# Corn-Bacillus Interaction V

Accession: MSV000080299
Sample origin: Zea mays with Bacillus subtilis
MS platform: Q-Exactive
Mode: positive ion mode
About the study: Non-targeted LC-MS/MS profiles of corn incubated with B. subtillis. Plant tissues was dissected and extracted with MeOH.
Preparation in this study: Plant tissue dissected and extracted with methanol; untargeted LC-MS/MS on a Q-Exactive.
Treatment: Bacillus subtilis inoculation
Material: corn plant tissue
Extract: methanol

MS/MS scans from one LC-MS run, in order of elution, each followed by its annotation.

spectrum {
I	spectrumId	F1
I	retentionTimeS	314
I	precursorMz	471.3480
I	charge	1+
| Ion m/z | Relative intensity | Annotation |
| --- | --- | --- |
| 95.0855 | 128 | C7H11+ |
| 119.0855 | 114 | C9H11+ |
| 187.1480 | 144 | C14H19+ |
| 189.1636 | 177 | C14H21+ |
| 191.1793 | 360 | C14H23+ |
| 201.1635 | 287 | C15H21+ |
| 409.3463 | 117 |  |
| 425.3419 | 119 | C29H45O2+ |
| 455.3520 | 147 |  |
| 471.3468 | 999 | C30H47O4+ precursor |
}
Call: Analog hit: 3-Hydroxy-11-ursen-28,13-olide | CC1CCC23CCC4(C)C5(C)CCC6C(C)(C)C(O)CCC6(C)C5C=CC4(OC2=O)C3C1C | [M+H-H2O]+ | delta +34.0055 | +H2O2. Ion formula C30H47O4+. Treat the relationship as a lead only.

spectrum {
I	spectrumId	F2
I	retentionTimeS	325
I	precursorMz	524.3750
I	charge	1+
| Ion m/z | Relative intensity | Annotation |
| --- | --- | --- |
| 86.0965 | 175 | C5H12N+ |
| 103.0390 | 60 | C4H7O3+ |
| 104.1070 | 860 | C5H14NO+ |
| 145.0285 | 94 | C9H5O2+ |
| 177.0547 | 305 | C10H9O3+ |
| 178.0582 | 72 |  |
| 184.0734 | 999 | C5H15NO4P+ |
| 185.0768 | 62 |  |
| 506.3654 | 67 |  |
| 524.3737 | 174 | C26H55NO7P+ precursor |
}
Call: Ion formula C26H55NO7P+; adduct and structure open. Likely class: Glycerophospholipids. Estimated probability 1.00.

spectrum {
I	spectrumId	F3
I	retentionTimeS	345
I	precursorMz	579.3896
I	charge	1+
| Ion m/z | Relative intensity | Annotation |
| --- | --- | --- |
| 89.0598 | 51 |  |
| 145.0284 | 306 | C9H5O2+ |
| 177.0547 | 999 | C10H9O3+ |
| 178.0582 | 127 |  |
| 223.1443 | 131 |  |
| 269.1491 | 58 |  |
| 325.2118 | 128 |  |
| 367.2228 | 50 |  |
| 409.2694 | 70 |  |
| 521.3948 | 108 |  |
}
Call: C33H55O8+; most likely C33H54O8 as [M+H]+. No structure assigned. Estimated probability 0.98.
Ranked candidates for C33H54O8 [M+H]+: COc1cc(C=CC(=O)OCCCCCCCCCCCCCCCCCCCC(=O)OCC(O)CO)ccc1O (in silico) (0.18) | none of these (0.82)

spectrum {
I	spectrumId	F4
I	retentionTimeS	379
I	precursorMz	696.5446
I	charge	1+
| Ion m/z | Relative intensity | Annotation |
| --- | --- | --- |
| 94.0652 | 47 | C6H8N+ |
| 95.0856 | 48 | C7H11+ |
| 119.0856 | 223 | C9H11+ |
| 250.2530 | 61 | C17H32N+ |
| 262.2528 | 999 | C18H32N+ |
| 263.2563 | 212 |  |
| 280.2633 | 56 | C18H34NO+ |
| 516.4777 | 139 | C34H62NO2+ |
| 517.4811 | 67 |  |
| 518.4915 | 52 | C34H64NO2+ |
}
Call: Ion formula C40H74NO8+; adduct and structure open. Likely class: Sphingolipids. Estimated probability 1.00.

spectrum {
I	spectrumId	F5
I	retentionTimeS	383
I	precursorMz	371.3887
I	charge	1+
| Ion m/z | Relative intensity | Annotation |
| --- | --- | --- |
| 79.0379 | 43 |  |
| 83.0856 | 778 | C6H11+ |
| 85.1020 | 233 | C6H13+ |
| 97.1011 | 999 | C7H13+ |
| 111.1169 | 453 | C8H15+ |
| 115.0736 | 57 |  |
| 125.1336 | 93 |  |
| 270.8549 | 51 |  |
| 320.3883 | 52 |  |
}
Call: C24H51O2+; most likely C24H50O2 as [M+H]+. No structure assigned. Likely class: Fatty Acyls. Estimated probability 0.93.
Ranked candidates for C24H50O2 [M+H]+: tetracosane-1,14-diol, CCCCCCCCCCC(O)CCCCCCCCCCCCCO (0.12) | tetracosane-1,15-diol, CCCCCCCCCC(O)CCCCCCCCCCCCCCO (0.09) | tetracosane-1,12-diol, CCCCCCCCCCCCC(O)CCCCCCCCCCCO (0.08) | 1,24-Tetracosanediol, OCCCCCCCCCCCCCCCCCCCCCCCCO (0.05) | CCCCCCCCCCCC(O)CCCCCCCCCCCCO (in silico) (0.04) | none of these (0.62)

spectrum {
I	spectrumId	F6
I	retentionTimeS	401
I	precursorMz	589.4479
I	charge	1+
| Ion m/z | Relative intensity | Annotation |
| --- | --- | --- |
| 145.0284 | 271 | C9H5O2+ |
| 177.0546 | 999 | C10H9O3+ |
| 178.0581 | 121 |  |
}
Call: Ion formula C36H61O6+; adduct and structure open. Estimated probability 0.98.

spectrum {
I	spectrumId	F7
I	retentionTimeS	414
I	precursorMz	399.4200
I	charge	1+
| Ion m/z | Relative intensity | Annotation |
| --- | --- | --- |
| 81.0707 | 48 | C6H9+ |
| 83.0856 | 608 | C6H11+ |
| 85.1013 | 271 | C6H13+ |
| 97.1012 | 999 | C7H13+ |
| 98.1051 | 41 |  |
| 111.1168 | 555 | C8H15+ |
| 125.1340 | 134 |  |
| 311.2982 | 61 |  |
}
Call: C26H55O2+; most likely C26H54O2 as [M+H]+. No structure assigned. Likely class: Fatty Acyls. Estimated probability 0.96.
Ranked candidates for C26H54O2 [M+H]+: hexacosane-1,14-diol, CCCCCCCCCCCCC(O)CCCCCCCCCCCCCO (0.07) | hexacosane-1,13-diol, CCCCCCCCCCCCCC(O)CCCCCCCCCCCCO (0.06) | CCCCCCCCCCCCCCC(O)CCCCCCCCCCCO (0.05) | hexacosane-1,16-diol, CCCCCCCCCCC(O)CCCCCCCCCCCCCCCO (0.04) | 1,26-Hexacosanediol, OCCCCCCCCCCCCCCCCCCCCCCCCCCO (0.04) | none of these (0.74)
